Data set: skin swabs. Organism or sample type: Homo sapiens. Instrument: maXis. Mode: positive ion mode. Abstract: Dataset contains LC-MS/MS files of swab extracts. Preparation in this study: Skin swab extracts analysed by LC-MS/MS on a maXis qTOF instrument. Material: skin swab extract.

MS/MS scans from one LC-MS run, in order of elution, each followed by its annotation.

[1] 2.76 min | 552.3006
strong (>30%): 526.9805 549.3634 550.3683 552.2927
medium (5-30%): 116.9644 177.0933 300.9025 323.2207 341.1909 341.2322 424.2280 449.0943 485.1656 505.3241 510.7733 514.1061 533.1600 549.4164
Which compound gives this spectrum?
Not annotated.

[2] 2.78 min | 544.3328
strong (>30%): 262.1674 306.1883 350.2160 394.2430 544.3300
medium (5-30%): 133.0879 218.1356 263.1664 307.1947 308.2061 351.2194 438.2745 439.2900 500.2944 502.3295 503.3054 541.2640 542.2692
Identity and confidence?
Composition C24H50NO12+; not identified further. This ion alone may not settle the call. Confidence 0.91.
Fragment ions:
544.3300 C24H50NO12+ (precursor)
503.3054 C22H47O12+ loss of C2H3N
439.2900 C21H43O9+
394.2430 C18H36NO8+
350.2160 C16H32NO7+
308.2061 C14H30NO6+
306.1883 C14H28NO6+
262.1674 C12H24NO5+

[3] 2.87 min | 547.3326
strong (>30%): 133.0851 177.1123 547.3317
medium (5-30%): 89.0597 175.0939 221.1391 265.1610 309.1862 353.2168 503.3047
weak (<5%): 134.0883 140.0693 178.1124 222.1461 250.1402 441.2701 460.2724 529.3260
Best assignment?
Composition C24H51O13+; not identified further. Confidence 0.99.
Fragment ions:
547.3317 C24H51O13+ (precursor)
529.3260 C24H49O12+ loss of H2O
503.3047 C22H47O12+ loss of C2H4O
441.2701 C20H41O10+
353.2168 C16H33O8+
265.1610 C19H21O+
221.1391 C10H21O5+
177.1123 C8H17O4+
133.0851 C6H13O3+
89.0597 C4H9O2+

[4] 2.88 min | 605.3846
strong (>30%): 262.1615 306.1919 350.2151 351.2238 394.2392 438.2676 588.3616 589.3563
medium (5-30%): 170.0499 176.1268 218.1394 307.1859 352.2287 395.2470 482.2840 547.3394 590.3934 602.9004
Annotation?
Composition C26H57N2O13+; not identified further. This ion alone may not settle the call. Confidence 0.95.
Fragment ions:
589.3563 C25H53N2O13+ loss of CH4
588.3616 C26H54NO13+ loss of NH3
547.3394 C23H51N2O12+ loss of C3H6O
307.1859 C13H27N2O6+
306.1919 C14H28NO6+
218.1394 C10H20NO4+
176.1268 C8H18NO3+

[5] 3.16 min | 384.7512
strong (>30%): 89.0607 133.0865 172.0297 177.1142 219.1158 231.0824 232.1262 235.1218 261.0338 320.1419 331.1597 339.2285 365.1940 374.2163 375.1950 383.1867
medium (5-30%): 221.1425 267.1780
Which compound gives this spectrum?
No confident match or formula.

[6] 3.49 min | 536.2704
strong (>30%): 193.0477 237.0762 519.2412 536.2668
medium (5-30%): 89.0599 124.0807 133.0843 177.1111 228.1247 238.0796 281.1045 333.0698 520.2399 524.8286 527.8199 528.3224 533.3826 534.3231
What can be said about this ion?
Composition C24H42NO12+; not identified further. Confidence 0.98.
Fragment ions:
536.2668 C24H42NO12+ (precursor)
520.2399 C23H38NO12+ loss of CH4
519.2412 C24H39O12+ loss of NH3
237.0762 C12H13O5+
228.1247 C11H18NO4+
193.0477 C10H9O4+
177.1111 C8H17O4+
133.0843 C6H13O3+
89.0599 C4H9O2+

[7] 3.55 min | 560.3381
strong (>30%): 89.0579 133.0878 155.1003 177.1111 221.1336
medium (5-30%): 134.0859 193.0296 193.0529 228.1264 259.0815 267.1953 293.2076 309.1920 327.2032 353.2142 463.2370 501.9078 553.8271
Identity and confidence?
No annotation.

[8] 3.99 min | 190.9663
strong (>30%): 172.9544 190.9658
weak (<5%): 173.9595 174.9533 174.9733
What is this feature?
C7H5Cl2O2+; most likely C7H4Cl2O2 as [M+H]+. No structure assigned. Class: Benzene and substituted derivatives. Confidence 0.97.
Fragment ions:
190.9658 C7H5Cl2O2+ (precursor)
172.9544 C7H3Cl2O+ loss of H2O
Chance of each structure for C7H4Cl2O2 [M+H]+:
2,4-Dichlorobenzoic acid, O=C(O)c1ccc(Cl)cc1Cl: 31%
2,6-dichlorobenzoic acid, O=C(O)c1c(Cl)cccc1Cl: 12%
2,5-dichlorobenzoic acid, O=C(O)c1cc(Cl)ccc1Cl: 5%
none of these: 52%

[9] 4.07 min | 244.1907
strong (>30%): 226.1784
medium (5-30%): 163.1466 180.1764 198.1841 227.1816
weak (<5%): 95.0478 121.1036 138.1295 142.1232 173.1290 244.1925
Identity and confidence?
C13H26NO3+; most likely C13H25NO3 as [M+H]+. No structure assigned. Confidence 0.92.
Fragment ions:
244.1925 C13H26NO3+ (precursor)
226.1784 C13H24NO2+ loss of H2O
198.1841 C12H24NO+ loss of CH2O2
180.1764 C12H22N+ loss of CH2O2 + H2O
163.1466 C12H19+ loss of CH7NO3
142.1232 C8H16NO+
95.0478 C6H7O+
Chance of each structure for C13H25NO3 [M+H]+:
CCCCCC(O)C=CCNCCCC(=O)O: 8%
10-oxo-10-(propylamino)decanoic acid, CCCNC(=O)CCCCCCCCC(=O)O: 6%
CN(C)C(=O)CCCCCCCCCC(=O)O (in silico): 3%
none of these: 83%

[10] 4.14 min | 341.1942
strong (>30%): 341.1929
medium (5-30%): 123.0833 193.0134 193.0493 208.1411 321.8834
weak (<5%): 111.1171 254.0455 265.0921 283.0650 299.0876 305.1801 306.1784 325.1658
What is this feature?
Unassigned.

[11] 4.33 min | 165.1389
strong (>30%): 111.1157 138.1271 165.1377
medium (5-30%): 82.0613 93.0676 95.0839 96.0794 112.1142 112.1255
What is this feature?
C10H17N2+; most likely C10H16N2 as [M+H]+. No structure assigned. Confidence 0.95.
Fragment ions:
165.1377 C10H17N2+ (precursor)
138.1271 C9H16N+ loss of HCN
111.1157 C8H15+ loss of C2H2N2
96.0794 C6H10N+ loss of C4H7N
95.0839 C7H11+ loss of C3H6N2
Chance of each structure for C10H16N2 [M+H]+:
2,5-diisocyano-2,5-dimethylhexane, [C-]#[N+]C(C)(C)CCC(C)(C)[N+]#[C-]: 30%
1,8-diisocyanooctane, [C-]#[N+]CCCCCCCC[N+]#[C-]: 15%
2,2,5,5-tetramethylhexanedinitrile, CC(C)(C#N)CCC(C)(C)C#N: 11%
2,5-diisocyano-2,4-dimethylhexane, [C-]#[N+]C(C)C(C)CC(C)(C)[N+]#[C-]: 5%
none of these: 39%

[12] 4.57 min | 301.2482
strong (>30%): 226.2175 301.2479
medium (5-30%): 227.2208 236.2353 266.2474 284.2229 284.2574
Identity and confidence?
C16H33N2O3+; most likely C16H32N2O3 as [M+H]+. No structure assigned. Confidence 0.97.
Fragment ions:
301.2479 C16H33N2O3+ (precursor)
284.2229 C16H30NO3+ loss of NH3
226.2175 C14H28NO+ loss of C2H5NO2
Chance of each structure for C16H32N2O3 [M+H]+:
2-[2-(dodecanoylamino)ethylamino]acetic acid, CCCCCCCCCCCC(=O)NCCNCC(=O)O: 37%
none of these: 63%

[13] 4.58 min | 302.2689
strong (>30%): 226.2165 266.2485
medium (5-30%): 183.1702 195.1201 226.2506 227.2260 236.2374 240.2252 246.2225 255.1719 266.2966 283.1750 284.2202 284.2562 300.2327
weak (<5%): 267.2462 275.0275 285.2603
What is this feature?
C17H36NO3+; most likely C17H35NO3 as [M+H]+. No structure assigned. Confidence 0.90.
Fragment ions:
284.2562 C17H34NO2+ loss of H2O
266.2485 C17H32NO+ loss of 2 H2O
236.2374 C16H30N+ loss of CH6O3
226.2506 C15H32N+ loss of C2H4O3
226.2165 C14H28NO+ loss of C3H8O2
Chance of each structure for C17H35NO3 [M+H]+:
2-(hydroxymethyl)-6-undecylpiperidine-3,4-diol, CCCCCCCCCCCC1CC(O)C(O)C(CO)N1: 7%
2-dodecyl-5-(hydroxymethyl)pyrrolidine-3,4-diol, CCCCCCCCCCCCC1NC(CO)C(O)C1O: 6%
none of these: 87%

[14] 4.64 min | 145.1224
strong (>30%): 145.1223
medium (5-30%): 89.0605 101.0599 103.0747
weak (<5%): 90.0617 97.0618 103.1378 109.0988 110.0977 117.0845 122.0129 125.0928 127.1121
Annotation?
C8H17O2+; most likely C8H16O2 as [M+H]+. No structure assigned. Class: Fatty Acyls. Confidence 0.97.
Fragment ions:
145.1223 C8H17O2+ (precursor)
127.1121 C8H15O+ loss of H2O
103.0747 C5H11O2+ loss of C3H6
101.0599 C5H9O2+ loss of C3H8
Chance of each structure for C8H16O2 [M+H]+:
octanoate, CCCCCCCC(=O)O: 35%
Methyl heptanoate, CCCCCCC(=O)OC: 16%
6-Methylheptanoic acid, CC(C)CCCCC(=O)O: 5%
2-Methylheptanoic acid, CCCCCC(C)C(=O)O: 4%
5-Methylheptanoic acid, CCC(C)CCCC(=O)O: 4%
none of these: 36%

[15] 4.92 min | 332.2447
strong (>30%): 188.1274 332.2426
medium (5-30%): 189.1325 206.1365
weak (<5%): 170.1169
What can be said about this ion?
C17H34NO5+; most likely C17H33NO5 as [M+H]+. No structure assigned. Confidence 0.95.
Fragment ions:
332.2426 C17H34NO5+ (precursor)
206.1365 C9H20NO4+
188.1274 C9H18NO3+
170.1169 C9H16NO2+
Chance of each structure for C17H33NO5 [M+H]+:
CCCCCCCC(=O)OCCCNC(=O)C(O)C(C)(C)CO (in silico): 18%
none of these: 82%

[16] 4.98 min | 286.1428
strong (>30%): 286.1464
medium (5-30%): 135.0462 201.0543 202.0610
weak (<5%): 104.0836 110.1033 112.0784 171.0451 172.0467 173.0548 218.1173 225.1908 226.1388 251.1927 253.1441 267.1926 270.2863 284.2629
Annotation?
Composition C17H20NO3+; not identified further. Confidence 1.00.
Fragment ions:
286.1464 C17H20NO3+ (precursor)
218.1173 C13H16NO2+ loss of C4H4O
201.0543 C12H9O3+ loss of C5H11N
171.0451 C11H7O2+

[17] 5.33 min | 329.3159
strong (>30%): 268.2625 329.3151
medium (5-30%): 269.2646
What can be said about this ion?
C19H41N2O2+; most likely C19H40N2O2 as [M+H]+. No structure assigned. Confidence 0.96.
Fragment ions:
329.3151 C19H41N2O2+ (precursor)
268.2625 C17H34NO+ loss of C2H7NO
Chance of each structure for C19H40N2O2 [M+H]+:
N,N-dimethyl-3-(tetradecanoylamino)propan-1-amine oxide, CCCCCCCCCCCCCC(=O)NCCC[N+](C)(C)[O-]: 46%
none of these: 54%

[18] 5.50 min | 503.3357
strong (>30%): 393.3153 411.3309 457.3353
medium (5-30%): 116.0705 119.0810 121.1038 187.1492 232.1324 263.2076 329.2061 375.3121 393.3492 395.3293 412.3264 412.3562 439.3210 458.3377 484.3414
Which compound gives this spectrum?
Composition C30H47O6+; not identified further. Confidence 0.92.
Fragment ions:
457.3353 C29H45O4+ loss of CH2O2
439.3210 C29H43O3+ loss of CH2O2 + H2O
395.3293 C28H43O+
393.3153 C28H41O+
187.1492 C14H19+

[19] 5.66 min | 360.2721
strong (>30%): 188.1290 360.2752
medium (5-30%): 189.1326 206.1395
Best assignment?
C19H38NO5+; most likely C19H37NO5 as [M+H]+. No structure assigned. Confidence 0.96.
Fragment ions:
360.2752 C19H38NO5+ (precursor)
206.1395 C9H20NO4+
188.1290 C9H18NO3+
Chance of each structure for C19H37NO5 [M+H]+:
CCCCCCCCCC(=O)OCCCNC(=O)C(O)C(C)(C)CO (in silico): 18%
none of these: 82%

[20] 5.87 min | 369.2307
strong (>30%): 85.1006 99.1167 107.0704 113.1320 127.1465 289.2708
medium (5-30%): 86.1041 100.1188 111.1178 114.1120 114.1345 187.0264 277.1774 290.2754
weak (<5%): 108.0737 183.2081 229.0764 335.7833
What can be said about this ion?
C17H37O6S+; most likely C17H36O6S as [M+H]+. No structure assigned. Class: Organic sulfuric acids and derivatives. Confidence 0.94.
Fragment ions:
289.2708 C17H37O3+ loss of SO3
229.0764 C7H17O6S+
187.0264 C4H11O6S+
127.1465 C9H19+
113.1320 C8H17+
111.1178 C8H15+
107.0704 C4H11O3+
99.1167 C7H15+
85.1006 C6H13+
Chance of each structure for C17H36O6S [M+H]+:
2-(2-tridecoxyethoxy)ethyl hydrogen sulfate, CCCCCCCCCCCCCOCCOCCOS(=O)(=O)O: 27%
2-(2-tridecan-2-yloxyethoxy)ethyl hydrogen sulfate, CCCCCCCCCCCC(C)OCCOCCOS(=O)(=O)O: 7%
none of these: 66%
